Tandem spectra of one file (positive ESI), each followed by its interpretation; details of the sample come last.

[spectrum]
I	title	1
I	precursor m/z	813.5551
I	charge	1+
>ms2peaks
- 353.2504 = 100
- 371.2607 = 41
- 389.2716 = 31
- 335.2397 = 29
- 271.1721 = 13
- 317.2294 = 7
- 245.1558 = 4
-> Ion formula C48H77O10+; adduct and structure open. Likely class: Steroids and steroid derivatives. Confidence 1.00. Retention time: 1026 s.
Annotated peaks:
- 245.1558: C16H21O2+
- 271.1721: C18H23O2+
- 317.2294: C24H29+
- 335.2397: C24H31O+
- 353.2504: C24H33O2+
- 371.2607: C24H35O3+
- 389.2716: C24H37O4+

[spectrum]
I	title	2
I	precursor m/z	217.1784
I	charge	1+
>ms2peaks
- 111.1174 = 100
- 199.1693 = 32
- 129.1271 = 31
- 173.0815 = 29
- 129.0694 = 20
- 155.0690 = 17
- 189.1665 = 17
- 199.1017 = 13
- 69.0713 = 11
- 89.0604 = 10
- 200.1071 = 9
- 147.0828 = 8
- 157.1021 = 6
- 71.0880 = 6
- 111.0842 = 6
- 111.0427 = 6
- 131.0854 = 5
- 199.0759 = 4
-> C12H25O3+; most likely C12H24O3 as [M+H]+. No structure assigned. Confidence 0.93. Retention time: 1009 s.
Ranked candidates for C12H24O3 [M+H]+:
- CC(C)C(=O)OCC(C)(C)C(O)C(C)C: 19%
- 3-hydroxy-2,4,4-trimethylpentyl 2-methylpropanoate, CC(C)C(=O)OCC(C)C(O)C(C)(C)C: 3%
- Propanoic acid, 2-methyl-, 2-ethyl-3-hydroxyhexyl ester, CCCC(O)C(CC)COC(=O)C(C)C: 3%
- not listed: 75%
Annotated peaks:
- 69.0713: C5H9+
- 111.1174: C8H15+
- 129.1271: C8H17O+ (loss of C4H8O2)
- 199.1693: C12H23O2+ (loss of H2O)

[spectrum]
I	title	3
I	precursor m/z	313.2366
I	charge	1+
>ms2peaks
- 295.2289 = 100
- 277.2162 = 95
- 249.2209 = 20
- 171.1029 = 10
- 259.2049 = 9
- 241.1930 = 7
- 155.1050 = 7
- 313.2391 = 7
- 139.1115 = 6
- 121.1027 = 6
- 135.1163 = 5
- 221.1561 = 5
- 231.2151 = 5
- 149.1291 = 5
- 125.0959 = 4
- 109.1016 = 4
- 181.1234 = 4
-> Ion formula C18H33O4+; adduct and structure open. Another ion of the same compound would help confirm this. Confidence 0.94. Retention time: 1104 s.
Annotated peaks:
- 109.1016: C8H13+
- 121.1027: C9H13+
- 125.0959: C8H13O+
- 135.1163: C10H15+
- 139.1115: C9H15O+
- 171.1029: C9H15O3+
- 181.1234: C11H17O2+
- 249.2209: C17H29O+ (loss of CH2O2 + H2O)
- 259.2049: C18H27O+ (loss of 3 H2O)
- 277.2162: C18H29O2+ (loss of 2 H2O)
- 295.2289: C18H31O3+ (loss of H2O)
- 313.2391: C18H33O4+ precursor

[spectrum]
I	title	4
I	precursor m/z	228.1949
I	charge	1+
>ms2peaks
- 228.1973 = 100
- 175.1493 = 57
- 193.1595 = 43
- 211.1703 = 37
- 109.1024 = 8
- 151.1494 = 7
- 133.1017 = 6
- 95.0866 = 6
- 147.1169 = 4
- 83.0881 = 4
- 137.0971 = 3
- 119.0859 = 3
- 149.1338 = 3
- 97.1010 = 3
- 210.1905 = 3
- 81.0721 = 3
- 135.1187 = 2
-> Ion formula C13H26NO2+; adduct and structure open. Confidence 1.00. Retention time: 1049 s.
Annotated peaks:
- 81.0721: C6H9+
- 95.0866: C7H11+
- 97.1010: C7H13+
- 109.1024: C8H13+
- 119.0859: C9H11+
- 133.1017: C10H13+ (loss of C3H13NO2)
- 135.1187: C10H15+ (loss of C3H11NO2)
- 147.1169: C11H15+ (loss of C2H11NO2)
- 149.1338: C11H17+ (loss of C2H9NO2)
- 151.1494: C11H19+ (loss of C2H7NO2)
- 175.1493: C13H19+ (loss of 2 H2O + NH3)
- 193.1595: C13H21O+ (loss of H2O + NH3)
- 211.1703: C13H23O2+ (loss of NH3)
- 228.1973: C13H26NO2+ precursor

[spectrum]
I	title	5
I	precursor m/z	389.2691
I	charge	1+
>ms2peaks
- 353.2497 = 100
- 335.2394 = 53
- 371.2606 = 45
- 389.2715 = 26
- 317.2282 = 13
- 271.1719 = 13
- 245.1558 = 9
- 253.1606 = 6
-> Ion formula C24H37O4+; adduct and structure open. Confidence 1.00. Retention time: 1026 s.
Ranked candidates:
- 7-Ketodeoxycholic acid, CC(CCC(=O)O)C1CCC2C3C(=O)CC4CC(O)CCC4(C)C3CC(O)C12C as [M+H-H2O]+: 30%
- 9(11),(5beta)-Cholenic acid-3alpha-ol-12-one, CC(CCC(=O)O)C1CCC2C3CCC4CC(O)CCC4(C)C3=CC(=O)C12C as [M+H]+: 7%
- not listed: 63%
Annotated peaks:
- 245.1558: C16H21O2+
- 271.1719: C18H23O2+
- 317.2282: C24H29+ (loss of H8O4)
- 335.2394: C24H31O+ (loss of 3 H2O)
- 353.2497: C24H33O2+ (loss of 2 H2O)
- 371.2606: C24H35O3+ (loss of H2O)
- 389.2715: C24H37O4+ precursor

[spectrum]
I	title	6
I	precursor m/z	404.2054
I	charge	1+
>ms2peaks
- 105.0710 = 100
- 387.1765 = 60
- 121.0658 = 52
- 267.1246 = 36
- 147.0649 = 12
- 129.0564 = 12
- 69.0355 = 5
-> C22H30NO6+; most likely C22H26O6 as [M+NH4]+. No structure assigned. Confidence 0.99. Retention time: 1127 s.
Ranked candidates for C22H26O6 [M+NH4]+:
- Cc1ccc(C2OC3COC(c4ccc(C)cc4)OC3C(C(O)CO)O2)cc1: 47%
- Cc1cccc(C2OC3COC(c4cccc(C)c4)OC3C(C(O)CO)O2)c1: 6%
- Cc1ccccc1C1OC2COC(c3ccccc3C)OC2C(C(O)CO)O1: 5%
- Cc1ccc(C2OCC(C3OC(c4ccc(C)cc4)OC3C(O)CO)O2)cc1: 4%
- not listed: 38%
Annotated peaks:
- 69.0355: C4H5O+
- 105.0710: C8H9+
- 121.0658: C8H9O+
- 129.0564: C6H9O3+
- 147.0649: C6H11O4+
- 267.1246: C14H19O5+

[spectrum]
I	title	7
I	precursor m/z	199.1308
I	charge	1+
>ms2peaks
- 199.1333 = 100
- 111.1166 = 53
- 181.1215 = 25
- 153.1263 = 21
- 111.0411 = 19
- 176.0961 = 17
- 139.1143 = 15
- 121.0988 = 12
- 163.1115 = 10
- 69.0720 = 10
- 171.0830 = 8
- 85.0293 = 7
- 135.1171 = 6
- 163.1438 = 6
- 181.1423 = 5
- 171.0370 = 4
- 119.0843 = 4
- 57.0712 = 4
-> Ion formula C11H19O3+; adduct and structure open. Confidence 0.93. Retention time: 1109 s.
Annotated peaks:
- 57.0712: C4H9+
- 69.0720: C5H9+
- 85.0293: C4H5O2+
- 111.1166: C8H15+ (loss of C3H4O3)
- 119.0843: C9H11+ (loss of C2H8O3)
- 135.1171: C10H15+ (loss of CH2O2 + H2O)
- 139.1143: C9H15O+ (loss of C2H4O2)
- 153.1263: C10H17O+ (loss of CH2O2)
- 163.1115: C11H15O+ (loss of 2 H2O)
- 181.1215: C11H17O2+ (loss of H2O)
- 199.1333: C11H19O3+ precursor

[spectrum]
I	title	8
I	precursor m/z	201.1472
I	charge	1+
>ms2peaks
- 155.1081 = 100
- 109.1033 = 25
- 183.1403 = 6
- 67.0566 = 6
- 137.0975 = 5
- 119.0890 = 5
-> C11H21O3+; most likely C11H20O3 as [M+H]+. No structure assigned. Confidence 0.97. Retention time: 992 s.
Annotated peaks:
- 109.1033: C8H13+ (loss of C3H8O3)
- 137.0975: C9H13O+ (loss of C2H8O2)
- 155.1081: C9H15O2+ (loss of C2H6O)
- 183.1403: C11H19O2+ (loss of H2O)

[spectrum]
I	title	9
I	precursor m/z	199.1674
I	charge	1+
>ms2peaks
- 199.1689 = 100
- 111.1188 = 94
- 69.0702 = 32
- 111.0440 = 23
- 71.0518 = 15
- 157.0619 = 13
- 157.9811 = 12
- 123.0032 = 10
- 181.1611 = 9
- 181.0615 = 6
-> Ion formula C12H23O2+; adduct and structure open. Confidence 0.92. Retention time: 1014 s.
Annotated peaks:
- 69.0702: C5H9+
- 111.1188: C8H15+ (loss of C4H8O2)
- 181.1611: C12H21O+ (loss of H2O)
- 199.1689: C12H23O2+ precursor

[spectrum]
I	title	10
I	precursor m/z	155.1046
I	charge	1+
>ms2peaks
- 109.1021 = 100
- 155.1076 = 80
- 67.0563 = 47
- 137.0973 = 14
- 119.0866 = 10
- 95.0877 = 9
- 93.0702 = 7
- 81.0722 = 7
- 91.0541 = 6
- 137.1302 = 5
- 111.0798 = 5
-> C9H15O2+; most likely C9H14O2 as [M+H]+. No structure assigned. Confidence 0.90. Retention time: 987 s.
Annotated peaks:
- 67.0563: C5H7+ (loss of C4H8O2)
- 81.0722: C6H9+ (loss of C3H6O2)
- 91.0541: C7H7+ (loss of C2H8O2)
- 93.0702: C7H9+ (loss of C2H6O2)
- 95.0877: C7H11+ (loss of C2H4O2)
- 109.1021: C8H13+ (loss of CH2O2)
- 111.0798: C7H11O+ (loss of C2H4O)
- 119.0866: C9H11+ (loss of 2 H2O)
- 137.0973: C9H13O+ (loss of H2O)
- 155.1076: C9H15O2+ precursor

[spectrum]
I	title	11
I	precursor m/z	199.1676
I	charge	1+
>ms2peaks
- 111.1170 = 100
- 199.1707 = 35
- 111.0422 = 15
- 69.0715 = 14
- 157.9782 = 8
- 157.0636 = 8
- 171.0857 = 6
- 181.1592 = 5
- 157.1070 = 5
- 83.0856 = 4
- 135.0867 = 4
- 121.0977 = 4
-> Ion formula C12H23O2+; adduct and structure open. Confidence 0.92. Retention time: 1004 s.
Annotated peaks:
- 69.0715: C5H9+
- 83.0856: C6H11+
- 111.1170: C8H15+ (loss of C4H8O2)
- 181.1592: C12H21O+ (loss of H2O)
- 199.1707: C12H23O2+ precursor

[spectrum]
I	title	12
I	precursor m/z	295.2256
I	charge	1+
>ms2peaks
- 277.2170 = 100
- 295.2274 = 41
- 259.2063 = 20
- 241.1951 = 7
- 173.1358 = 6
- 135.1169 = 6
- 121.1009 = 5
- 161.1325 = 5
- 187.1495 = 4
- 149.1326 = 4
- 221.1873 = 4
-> Ion formula C18H31O3+; adduct and structure open. Confidence 0.99. Retention time: 1112 s.
Annotated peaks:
- 121.1009: C9H13+
- 135.1169: C10H15+
- 149.1326: C11H17+
- 161.1325: C12H17+
- 241.1951: C18H25+ (loss of 3 H2O)
- 259.2063: C18H27O+ (loss of 2 H2O)
- 277.2170: C18H29O2+ (loss of H2O)
- 295.2274: C18H31O3+ precursor

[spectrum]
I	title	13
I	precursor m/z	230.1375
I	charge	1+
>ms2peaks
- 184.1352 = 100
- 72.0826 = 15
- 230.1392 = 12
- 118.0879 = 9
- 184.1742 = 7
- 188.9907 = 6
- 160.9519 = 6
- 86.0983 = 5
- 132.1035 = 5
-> C11H20NO4+; most likely C11H19NO4 as [M+H]+. No structure assigned. Likely class: Carboxylic acids and derivatives. Confidence 0.98. Retention time: 999 s.
Annotated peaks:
- 72.0826: C4H10N+
- 86.0983: C5H12N+
- 118.0879: C5H12NO2+
- 132.1035: C6H14NO2+ (loss of C5H6O2)
- 184.1352: C10H18NO2+ (loss of CH2O2)
- 230.1392: C11H20NO4+ precursor

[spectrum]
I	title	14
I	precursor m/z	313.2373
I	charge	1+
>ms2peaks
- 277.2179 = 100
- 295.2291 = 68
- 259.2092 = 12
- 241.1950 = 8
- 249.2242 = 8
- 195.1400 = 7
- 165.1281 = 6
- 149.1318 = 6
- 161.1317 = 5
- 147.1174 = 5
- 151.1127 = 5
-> Ion formula C18H33O4+; adduct and structure open. Confidence 1.00. Retention time: 987 s.
Annotated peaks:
- 147.1174: C11H15+
- 149.1318: C11H17+
- 151.1127: C10H15O+
- 161.1317: C12H17+
- 165.1281: C11H17O+
- 195.1400: C12H19O2+
- 241.1950: C18H25+ (loss of H8O4)
- 249.2242: C17H29O+ (loss of CH2O2 + H2O)
- 259.2092: C18H27O+ (loss of 3 H2O)
- 277.2179: C18H29O2+ (loss of 2 H2O)
- 295.2291: C18H31O3+ (loss of H2O)

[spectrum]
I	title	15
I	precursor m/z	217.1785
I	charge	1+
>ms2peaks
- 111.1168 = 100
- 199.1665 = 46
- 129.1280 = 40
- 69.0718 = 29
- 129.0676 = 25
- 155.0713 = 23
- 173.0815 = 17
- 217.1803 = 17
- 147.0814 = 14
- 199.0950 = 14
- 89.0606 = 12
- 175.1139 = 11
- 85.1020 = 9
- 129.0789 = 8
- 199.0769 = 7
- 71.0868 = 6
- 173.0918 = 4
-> C12H25O3+; most likely C12H24O3 as [M+H]+. No structure assigned. Confidence 0.94. Retention time: 1043 s.
Ranked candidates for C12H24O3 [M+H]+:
- CC(C)C(=O)OCC(C)(C)C(O)C(C)C: 20%
- 3-hydroxy-2,4,4-trimethylpentyl 2-methylpropanoate, CC(C)C(=O)OCC(C)C(O)C(C)(C)C: 3%
- Propanoic acid, 2-methyl-, 2-ethyl-3-hydroxyhexyl ester, CCCC(O)C(CC)COC(=O)C(C)C: 3%
- not listed: 74%
Annotated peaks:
- 69.0718: C5H9+
- 71.0868: C5H11+
- 85.1020: C6H13+
- 111.1168: C8H15+
- 129.1280: C8H17O+ (loss of C4H8O2)
- 217.1803: C12H25O3+ precursor

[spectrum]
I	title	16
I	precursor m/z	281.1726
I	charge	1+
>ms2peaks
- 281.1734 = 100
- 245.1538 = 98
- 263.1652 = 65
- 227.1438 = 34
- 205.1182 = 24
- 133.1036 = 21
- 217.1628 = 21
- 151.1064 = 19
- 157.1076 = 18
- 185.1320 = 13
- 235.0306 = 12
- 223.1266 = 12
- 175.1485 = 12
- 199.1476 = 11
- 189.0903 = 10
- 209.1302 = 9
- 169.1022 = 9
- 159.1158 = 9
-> Ion formula C16H25O4+; adduct and structure open. Confidence 0.98. Retention time: 1020 s.
Ranked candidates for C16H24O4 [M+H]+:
- CC1CCCC=CC2CC(O)CC2C(O)C=CC(=O)O1: 9%
- C=C1C(=O)OC2CC(C)C3(C)CC(O)C(O)C3(C)CC12: 4%
- not listed: 87%
Annotated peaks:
- 133.1036: C10H13+
- 159.1158: C12H15+
- 169.1022: C13H13+
- 175.1485: C13H19+
- 185.1320: C14H17+ (loss of C2H8O4)
- 199.1476: C15H19+ (loss of CH6O4)
- 227.1438: C16H19O+ (loss of 3 H2O)
- 245.1538: C16H21O2+ (loss of 2 H2O)
- 263.1652: C16H23O3+ (loss of H2O)
- 281.1734: C16H25O4+ precursor

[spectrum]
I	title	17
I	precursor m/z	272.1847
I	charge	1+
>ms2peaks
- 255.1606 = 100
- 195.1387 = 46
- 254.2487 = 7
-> C14H26NO4+; most likely C14H22O4 as [M+NH4]+. No structure assigned. Confidence 0.97. Retention time: 1053 s.
Annotated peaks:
- 195.1387: C12H19O2+ (loss of C2H7NO2)
- 255.1606: C14H23O4+ (loss of NH3)

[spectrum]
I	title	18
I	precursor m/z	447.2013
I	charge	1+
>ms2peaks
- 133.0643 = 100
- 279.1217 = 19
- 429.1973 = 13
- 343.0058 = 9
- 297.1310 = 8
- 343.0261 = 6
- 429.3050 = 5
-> Ion formula C24H31O8+; adduct and structure open. Likely class: Benzene and substituted derivatives. Confidence 0.91. Retention time: 1104 s.
Annotated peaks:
- 133.0643: C9H9O+
- 279.1217: C15H19O5+
- 297.1310: C22H17O+
- 429.1973: C24H29O7+ (loss of H2O)

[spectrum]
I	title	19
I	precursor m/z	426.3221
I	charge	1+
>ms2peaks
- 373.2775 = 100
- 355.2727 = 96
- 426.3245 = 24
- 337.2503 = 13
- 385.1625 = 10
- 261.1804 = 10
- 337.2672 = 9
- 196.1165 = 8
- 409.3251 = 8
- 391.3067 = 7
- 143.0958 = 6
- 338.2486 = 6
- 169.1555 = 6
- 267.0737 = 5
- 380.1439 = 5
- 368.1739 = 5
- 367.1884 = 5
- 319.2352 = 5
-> Ion formula C24H44NO5+; adduct and structure open. Confidence 0.99. Retention time: 1003 s.
Annotated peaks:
- 337.2503: C24H33O+ (loss of H11NO4)
- 338.2486: C23H32NO+ (loss of CH12O4)
- 373.2775: C24H37O3+ (loss of 2 H2O + NH3)
- 426.3245: C24H44NO5+ precursor

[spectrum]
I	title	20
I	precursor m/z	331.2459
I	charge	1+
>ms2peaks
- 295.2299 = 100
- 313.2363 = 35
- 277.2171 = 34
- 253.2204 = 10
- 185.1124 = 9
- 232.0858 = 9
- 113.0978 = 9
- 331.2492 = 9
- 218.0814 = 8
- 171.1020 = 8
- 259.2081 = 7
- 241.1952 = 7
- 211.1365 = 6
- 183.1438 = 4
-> C18H35O5+; most likely C18H34O5 as [M+H]+. No structure assigned. Likely class: Fatty Acyls. Confidence 0.93. Retention time: 1045 s.
Annotated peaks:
- 113.0978: C7H13O+
- 171.1020: C9H15O3+
- 241.1952: C18H25+ (loss of H10O5)
- 253.2204: C16H29O2+ (loss of C2H6O3)
- 259.2081: C18H27O+ (loss of H8O4)
- 277.2171: C18H29O2+ (loss of 3 H2O)
- 295.2299: C18H31O3+ (loss of 2 H2O)
- 313.2363: C18H33O4+ (loss of H2O)
- 331.2492: C18H35O5+ precursor

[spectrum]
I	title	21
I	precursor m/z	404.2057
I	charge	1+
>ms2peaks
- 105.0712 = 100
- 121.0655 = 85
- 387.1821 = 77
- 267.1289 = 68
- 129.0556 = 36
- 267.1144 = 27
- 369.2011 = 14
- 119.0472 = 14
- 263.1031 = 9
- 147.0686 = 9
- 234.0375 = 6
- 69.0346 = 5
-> Ion formula C22H30NO6+; adduct and structure open. Confidence 1.00. Retention time: 1096 s.
Annotated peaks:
- 69.0346: C4H5O+
- 105.0712: C8H9+
- 121.0655: C8H9O+
- 129.0556: C6H9O3+
- 387.1821: C22H27O6+ (loss of NH3)

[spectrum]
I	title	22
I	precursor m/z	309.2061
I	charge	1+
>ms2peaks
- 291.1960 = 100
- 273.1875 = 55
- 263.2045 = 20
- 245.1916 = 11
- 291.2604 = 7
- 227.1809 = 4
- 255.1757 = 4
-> Ion formula C18H29O4+; adduct and structure open. Confidence 1.00. Retention time: 1008 s.
Annotated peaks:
- 227.1809: C17H23+ (loss of CH6O4)
- 245.1916: C17H25O+ (loss of CH2O2 + H2O)
- 255.1757: C18H23O+ (loss of 3 H2O)
- 263.2045: C17H27O2+ (loss of CH2O2)
- 273.1875: C18H25O2+ (loss of 2 H2O)
- 291.1960: C18H27O3+ (loss of H2O)

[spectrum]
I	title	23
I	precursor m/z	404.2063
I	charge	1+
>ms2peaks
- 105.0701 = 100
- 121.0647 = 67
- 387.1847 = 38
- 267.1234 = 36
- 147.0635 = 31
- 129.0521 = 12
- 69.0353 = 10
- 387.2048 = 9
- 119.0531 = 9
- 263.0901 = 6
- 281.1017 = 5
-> C22H30NO6+; most likely C22H26O6 as [M+NH4]+. No structure assigned. Confidence 0.98. Retention time: 1095 s.
Ranked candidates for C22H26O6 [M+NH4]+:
- Cc1ccc(C2OC3COC(c4ccc(C)cc4)OC3C(C(O)CO)O2)cc1: 47%
- Cc1cccc(C2OC3COC(c4cccc(C)c4)OC3C(C(O)CO)O2)c1: 6%
- Cc1ccccc1C1OC2COC(c3ccccc3C)OC2C(C(O)CO)O1: 5%
- Cc1ccc(C2OCC(C3OC(c4ccc(C)cc4)OC3C(O)CO)O2)cc1: 4%
- not listed: 38%
Annotated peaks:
- 69.0353: C4H5O+
- 105.0701: C8H9+
- 121.0647: C8H9O+
- 263.0901: C14H15O5+
- 267.1234: C14H19O5+
- 281.1017: C14H17O6+
- 387.1847: C22H27O6+ (loss of NH3)

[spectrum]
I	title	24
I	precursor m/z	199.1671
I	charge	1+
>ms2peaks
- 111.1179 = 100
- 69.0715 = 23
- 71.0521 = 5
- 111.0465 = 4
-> Ion formula C12H23O2+; adduct and structure open. Confidence 0.92. Retention time: 1143 s.
Annotated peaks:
- 69.0715: C5H9+
- 111.1179: C8H15+ (loss of C4H8O2)

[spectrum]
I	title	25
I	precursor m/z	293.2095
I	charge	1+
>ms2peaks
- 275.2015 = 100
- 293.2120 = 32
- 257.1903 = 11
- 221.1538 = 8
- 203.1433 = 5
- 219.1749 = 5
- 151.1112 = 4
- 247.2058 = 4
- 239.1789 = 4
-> Ion formula C18H29O3+; adduct and structure open. Confidence 0.99. Retention time: 1116 s.
Annotated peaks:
- 151.1112: C10H15O+
- 203.1433: C14H19O+ (loss of C4H10O2)
- 219.1749: C15H23O+ (loss of C3H6O2)
- 221.1538: C14H21O2+ (loss of C4H8O)
- 239.1789: C18H23+ (loss of 3 H2O)
- 247.2058: C17H27O+ (loss of CH2O2)
- 257.1903: C18H25O+ (loss of 2 H2O)
- 275.2015: C18H27O2+ (loss of H2O)
- 293.2120: C18H29O3+ precursor

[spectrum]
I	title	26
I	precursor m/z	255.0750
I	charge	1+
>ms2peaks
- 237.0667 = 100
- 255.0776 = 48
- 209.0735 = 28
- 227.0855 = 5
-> C14H11N2O3+; most likely C14H10N2O3 as [M+H]+. No structure assigned. Confidence 0.97. Retention time: 1013 s.
Ranked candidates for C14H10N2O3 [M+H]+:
- 6-(hydroxymethyl)phenazine-1-carboxylic acid, O=C(O)c1cccc2nc3c(CO)cccc3nc12: 23%
- not listed: 77%
Annotated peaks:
- 209.0735: C13H9N2O+ (loss of CH2O2)
- 237.0667: C14H9N2O2+ (loss of H2O)
- 255.0776: C14H11N2O3+ precursor

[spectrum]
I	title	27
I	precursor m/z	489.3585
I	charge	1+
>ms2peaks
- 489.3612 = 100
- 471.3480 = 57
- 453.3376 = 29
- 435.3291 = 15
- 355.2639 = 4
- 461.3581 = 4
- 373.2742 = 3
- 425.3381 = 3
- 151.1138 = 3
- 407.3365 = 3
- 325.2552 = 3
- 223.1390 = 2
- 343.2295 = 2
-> Ion formula C30H49O5+; adduct and structure open. Confidence 1.00. Retention time: 989 s.
Annotated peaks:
- 151.1138: C10H15O+
- 325.2552: C23H33O+
- 343.2295: C22H31O3+
- 355.2639: C24H35O2+
- 373.2742: C24H37O3+
- 407.3365: C29H43O+ (loss of CH6O4)
- 435.3291: C30H43O2+ (loss of 3 H2O)
- 453.3376: C30H45O3+ (loss of 2 H2O)
- 471.3480: C30H47O4+ (loss of H2O)
- 489.3612: C30H49O5+ precursor

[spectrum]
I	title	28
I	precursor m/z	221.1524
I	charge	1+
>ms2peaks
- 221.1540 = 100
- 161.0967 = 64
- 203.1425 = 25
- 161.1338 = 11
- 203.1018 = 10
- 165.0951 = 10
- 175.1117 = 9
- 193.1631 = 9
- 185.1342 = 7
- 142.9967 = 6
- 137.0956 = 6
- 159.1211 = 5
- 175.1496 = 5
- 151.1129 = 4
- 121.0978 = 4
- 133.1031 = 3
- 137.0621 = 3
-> Ion formula C14H21O2+; adduct and structure open. Confidence 1.00. Retention time: 1099 s.
Annotated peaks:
- 133.1031: C10H13+ (loss of C4H8O2)
- 137.0621: C8H9O2+ (loss of C6H12)
- 137.0956: C9H13O+ (loss of C5H8O)
- 151.1129: C10H15O+ (loss of C4H6O)
- 161.0967: C11H13O+ (loss of C3H8O)
- 161.1338: C12H17+ (loss of C2H4O2)
- 175.1117: C12H15O+ (loss of C2H6O)
- 175.1496: C13H19+ (loss of CH2O2)
- 185.1342: C14H17+ (loss of 2 H2O)
- 203.1425: C14H19O+ (loss of H2O)
- 221.1540: C14H21O2+ precursor

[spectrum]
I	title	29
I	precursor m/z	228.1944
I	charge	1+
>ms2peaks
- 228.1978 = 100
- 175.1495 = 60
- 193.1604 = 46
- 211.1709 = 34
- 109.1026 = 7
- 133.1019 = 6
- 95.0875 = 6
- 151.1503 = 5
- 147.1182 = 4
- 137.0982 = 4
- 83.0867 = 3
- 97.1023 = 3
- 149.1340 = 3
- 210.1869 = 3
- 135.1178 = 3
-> Ion formula C13H26NO2+; adduct and structure open. Confidence 1.00. Retention time: 1047 s.
Annotated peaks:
- 83.0867: C6H11+
- 95.0875: C7H11+
- 97.1023: C7H13+
- 109.1026: C8H13+
- 133.1019: C10H13+ (loss of C3H13NO2)
- 135.1178: C10H15+ (loss of C3H11NO2)
- 147.1182: C11H15+ (loss of C2H11NO2)
- 149.1340: C11H17+ (loss of C2H9NO2)
- 151.1503: C11H19+ (loss of C2H7NO2)
- 175.1495: C13H19+ (loss of 2 H2O + NH3)
- 193.1604: C13H21O+ (loss of H2O + NH3)
- 210.1869: C13H24NO+ (loss of H2O)
- 211.1709: C13H23O2+ (loss of NH3)
- 228.1978: C13H26NO2+ precursor

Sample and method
MS platform: TripleTOF 5600
Preparation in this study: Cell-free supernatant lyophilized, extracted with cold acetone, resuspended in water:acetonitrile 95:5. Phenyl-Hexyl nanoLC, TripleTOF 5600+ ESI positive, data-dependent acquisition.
Treatment: 1 M NaCl (optimal)
Material: culture medium
Method: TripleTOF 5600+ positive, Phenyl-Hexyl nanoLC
Run type: medium control
Project: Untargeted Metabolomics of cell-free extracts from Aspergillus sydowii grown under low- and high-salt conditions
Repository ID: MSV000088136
